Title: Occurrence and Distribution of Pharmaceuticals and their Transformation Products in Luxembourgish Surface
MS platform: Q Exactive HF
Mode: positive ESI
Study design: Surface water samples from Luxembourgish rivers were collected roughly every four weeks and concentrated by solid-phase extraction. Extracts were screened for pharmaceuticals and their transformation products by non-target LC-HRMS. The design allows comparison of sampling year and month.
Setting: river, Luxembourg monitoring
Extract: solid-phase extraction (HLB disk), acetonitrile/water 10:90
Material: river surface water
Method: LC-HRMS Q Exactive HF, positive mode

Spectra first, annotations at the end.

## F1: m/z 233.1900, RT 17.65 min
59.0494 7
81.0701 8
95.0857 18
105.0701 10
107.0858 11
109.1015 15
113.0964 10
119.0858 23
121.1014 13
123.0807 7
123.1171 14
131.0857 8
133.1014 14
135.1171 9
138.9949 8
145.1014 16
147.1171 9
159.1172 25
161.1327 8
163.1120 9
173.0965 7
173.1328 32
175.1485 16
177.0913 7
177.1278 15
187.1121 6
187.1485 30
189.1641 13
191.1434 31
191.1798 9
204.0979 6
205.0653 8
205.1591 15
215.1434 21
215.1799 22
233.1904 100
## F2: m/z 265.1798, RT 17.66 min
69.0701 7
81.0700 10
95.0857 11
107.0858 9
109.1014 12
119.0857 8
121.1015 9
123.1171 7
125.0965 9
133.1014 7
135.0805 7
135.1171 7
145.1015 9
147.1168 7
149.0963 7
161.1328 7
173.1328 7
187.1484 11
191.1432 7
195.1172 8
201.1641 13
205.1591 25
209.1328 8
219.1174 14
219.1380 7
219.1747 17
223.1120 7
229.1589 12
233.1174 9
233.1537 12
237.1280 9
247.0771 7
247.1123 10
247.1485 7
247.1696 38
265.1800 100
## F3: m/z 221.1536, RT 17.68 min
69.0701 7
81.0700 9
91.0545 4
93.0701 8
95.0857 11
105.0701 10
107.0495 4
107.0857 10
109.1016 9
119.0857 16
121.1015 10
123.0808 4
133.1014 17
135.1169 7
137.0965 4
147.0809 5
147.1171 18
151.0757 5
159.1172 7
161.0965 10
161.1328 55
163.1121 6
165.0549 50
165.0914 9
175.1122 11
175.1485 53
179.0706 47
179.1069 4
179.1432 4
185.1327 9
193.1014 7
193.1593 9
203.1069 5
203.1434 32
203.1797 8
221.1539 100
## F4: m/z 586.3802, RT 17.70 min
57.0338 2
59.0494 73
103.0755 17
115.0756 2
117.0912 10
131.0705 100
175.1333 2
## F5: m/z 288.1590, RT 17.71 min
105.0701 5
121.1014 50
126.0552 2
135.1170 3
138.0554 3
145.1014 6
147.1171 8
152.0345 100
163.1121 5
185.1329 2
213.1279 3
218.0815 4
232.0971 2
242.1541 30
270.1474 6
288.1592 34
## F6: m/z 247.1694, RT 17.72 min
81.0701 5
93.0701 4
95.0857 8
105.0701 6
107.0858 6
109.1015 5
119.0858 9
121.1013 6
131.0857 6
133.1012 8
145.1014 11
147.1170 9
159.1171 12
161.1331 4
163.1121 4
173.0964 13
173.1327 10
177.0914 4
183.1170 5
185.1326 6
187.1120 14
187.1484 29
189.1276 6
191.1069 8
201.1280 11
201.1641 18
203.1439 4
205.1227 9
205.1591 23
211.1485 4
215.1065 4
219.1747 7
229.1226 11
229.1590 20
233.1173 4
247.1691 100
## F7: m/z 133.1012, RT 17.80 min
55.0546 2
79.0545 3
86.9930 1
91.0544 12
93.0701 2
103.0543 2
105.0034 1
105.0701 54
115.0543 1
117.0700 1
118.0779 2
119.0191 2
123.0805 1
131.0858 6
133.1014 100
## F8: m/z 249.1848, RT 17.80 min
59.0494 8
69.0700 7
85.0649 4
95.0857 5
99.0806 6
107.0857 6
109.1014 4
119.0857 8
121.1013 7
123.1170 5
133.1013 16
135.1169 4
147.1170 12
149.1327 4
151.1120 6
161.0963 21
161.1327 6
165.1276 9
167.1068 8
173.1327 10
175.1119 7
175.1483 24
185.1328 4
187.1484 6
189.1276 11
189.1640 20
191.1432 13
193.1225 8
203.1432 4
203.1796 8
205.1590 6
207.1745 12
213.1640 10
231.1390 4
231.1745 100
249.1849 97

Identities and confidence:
F1 (233.1900): The ion is C16H25O+.
Peak assignments: 233.1904 C16H25O+ (precursor); 215.1799 C16H23+ loss of H2O; 205.1591 C14H21O+ loss of C2H4; 191.1798 C14H23+ loss of C2H2O; 191.1434 C13H19O+ loss of C3H6; 189.1641 C14H21+ loss of C2H4O; 187.1485 C14H19+ loss of C2H6O; 177.1278 C12H17O+ loss of C4H8; 175.1485 C13H19+ loss of C3H6O; 173.1328 C13H17+ loss of C3H8O; 163.1120 C11H15O+ loss of C5H10; 161.1327 C12H17+ loss of C4H8O; 159.1172 C12H15+ loss of C4H10O; 147.1171 C11H15+ loss of C5H10O; 145.1014 C11H13+ loss of C5H12O; 135.1171 C10H15+ loss of C6H10O; 133.1014 C10H13+; 131.0857 C10H11+; 123.1171 C9H15+; 123.0807 C8H11O+; 121.1014 C9H13+; 119.0858 C9H11+; 113.0964 C7H13O+; 109.1015 C8H13+; 107.0858 C8H11+; 105.0701 C8H9+; 95.0857 C7H11+; 81.0701 C6H9+; 59.0494 C3H7O+
F2 (265.1798): The ion is C16H25O3+.
Peak assignments: 265.1800 C16H25O3+ (precursor); 247.1696 C16H23O2+ loss of H2O; 233.1537 C15H21O2+ loss of CH4O; 229.1589 C16H21O+ loss of 2 H2O; 219.1747 C15H23O+ loss of CH2O2; 219.1380 C14H19O2+ loss of C2H6O; 205.1591 C14H21O+ loss of C2H4O2; 201.1641 C15H21+ loss of CH2O2 + H2O; 195.1172 C15H15+ loss of CH10O3; 191.1432 C13H19O+ loss of C3H6O2; 187.1484 C14H19+ loss of C2H6O3; 173.1328 C13H17+ loss of C3H8O3; 161.1328 C12H17+; 149.0963 C10H13O+; 147.1168 C11H15+; 145.1015 C11H13+; 135.1171 C10H15+; 135.0805 C9H11O+; 133.1014 C10H13+; 125.0965 C8H13O+; 123.1171 C9H15+; 121.1015 C9H13+; 119.0857 C9H11+; 109.1014 C8H13+; 107.0858 C8H11+; 95.0857 C7H11+; 81.0700 C6H9+; 69.0701 C5H9+
F3 (221.1536): The ion is C14H21O2+.
Peak assignments: 221.1539 C14H21O2+ (precursor); 203.1434 C14H19O+ loss of H2O; 193.1593 C13H21O+ loss of CO; 185.1327 C14H17+ loss of 2 H2O; 179.1432 C12H19O+ loss of C2H2O; 179.1069 C11H15O2+ loss of C3H6; 175.1485 C13H19+ loss of CH2O2; 175.1122 C12H15O+ loss of C2H6O; 165.0914 C10H13O2+ loss of C4H8; 163.1121 C11H15O+ loss of C3H6O; 161.1328 C12H17+ loss of C2H4O2; 161.0965 C11H13O+ loss of C3H8O; 159.1172 C12H15+ loss of C2H6O2; 151.0757 C9H11O2+ loss of C5H10; 147.1171 C11H15+ loss of C3H6O2; 147.0809 C10H11O+ loss of C4H10O; 137.0965 C9H13O+ loss of C5H8O; 135.1169 C10H15+ loss of C4H6O2; 133.1014 C10H13+ loss of C4H8O2; 123.0808 C8H11O+ loss of C6H10O; 121.1015 C9H13+; 119.0857 C9H11+; 109.1016 C8H13+; 107.0857 C8H11+; 107.0495 C7H7O+; 105.0701 C8H9+; 95.0857 C7H11+; 93.0701 C7H9+; 91.0545 C7H7+; 81.0700 C6H9+; 69.0701 C5H9+
F4 (586.3802): Ion C27H56NO12+, likely [M+NH4]+ of C27H52O12; structure open.
Peak assignments: 131.0705 C6H11O3+; 117.0912 C6H13O2+; 103.0755 C5H11O2+; 59.0494 C3H7O+
F5 (288.1590): Ion C17H22NO3+, likely [M+H]+ of C17H21NO3; structure open.
Ranked candidates for C17H21NO3 [M+H]+: Solanapyrone G, CC1C=CC2CCCCC2C1c1cc(N)c(C=O)c(=O)o1 35%; none of these 65%
Peak assignments: 288.1592 C17H22NO3+ (precursor); 242.1541 C16H20NO+ loss of CH2O2; 163.1121 C11H15O+; 152.0345 C7H6NO3+; 147.1171 C11H15+; 145.1014 C11H13+; 121.1014 C9H13+; 105.0701 C8H9+
F6 (247.1694): The ion is C16H23O2+.
Peak assignments: 247.1691 C16H23O2+ (precursor); 229.1590 C16H21O+ loss of H2O; 219.1747 C15H23O+ loss of CO; 211.1485 C16H19+ loss of 2 H2O; 205.1591 C14H21O+ loss of C2H2O; 205.1227 C13H17O2+ loss of C3H6; 203.1439 C14H19O+ loss of C2H4O; 201.1641 C15H21+ loss of CH2O2; 201.1280 C14H17O+ loss of C2H6O; 191.1069 C12H15O2+ loss of C4H8; 189.1276 C13H17O+ loss of C3H6O; 187.1484 C14H19+ loss of C2H4O2; 187.1120 C13H15O+ loss of C3H8O; 185.1326 C14H17+ loss of C2H6O2; 183.1170 C14H15+ loss of C2H8O2; 177.0914 C11H13O2+ loss of C5H10; 173.1327 C13H17+ loss of C3H6O2; 173.0964 C12H13O+ loss of C4H10O; 163.1121 C11H15O+ loss of C5H8O; 161.1331 C12H17+ loss of C4H6O2; 159.1171 C12H15+ loss of C4H8O2; 147.1170 C11H15+; 145.1014 C11H13+; 133.1012 C10H13+; 131.0857 C10H11+; 121.1013 C9H13+; 119.0858 C9H11+; 109.1015 C8H13+; 107.0858 C8H11+; 105.0701 C8H9+; 95.0857 C7H11+; 93.0701 C7H9+; 81.0701 C6H9+
F7 (133.1012): The ion is C10H13+.
Peak assignments: 133.1014 C10H13+ (precursor); 105.0701 C8H9+ loss of C2H4; 91.0544 C7H7+ loss of C3H6; 79.0545 C6H7+ loss of C4H6
F8 (249.1848): The ion is C16H25O2+.
Peak assignments: 249.1849 C16H25O2+ (precursor); 231.1745 C16H23O+ loss of H2O; 213.1640 C16H21+ loss of 2 H2O; 207.1745 C14H23O+ loss of C2H2O; 205.1590 C14H21O+ loss of C2H4O; 203.1796 C15H23+ loss of CH2O2; 193.1225 C12H17O2+ loss of C4H8; 191.1432 C13H19O+ loss of C3H6O; 189.1640 C14H21+ loss of C2H4O2; 189.1276 C13H17O+ loss of C3H8O; 187.1484 C14H19+ loss of C2H6O2; 175.1483 C13H19+ loss of C3H6O2; 175.1119 C12H15O+ loss of C4H10O; 173.1327 C13H17+ loss of C3H8O2; 167.1068 C10H15O2+ loss of C6H10; 165.1276 C11H17O+ loss of C5H8O; 161.1327 C12H17+ loss of C4H8O2; 161.0963 C11H13O+ loss of C5H12O; 151.1120 C10H15O+ loss of C6H10O; 147.1170 C11H15+; 135.1169 C10H15+; 133.1013 C10H13+; 123.1170 C9H15+; 121.1013 C9H13+; 119.0857 C9H11+; 109.1014 C8H13+; 107.0857 C8H11+; 99.0806 C6H11O+; 95.0857 C7H11+; 69.0700 C5H9+; 59.0494 C3H7O+
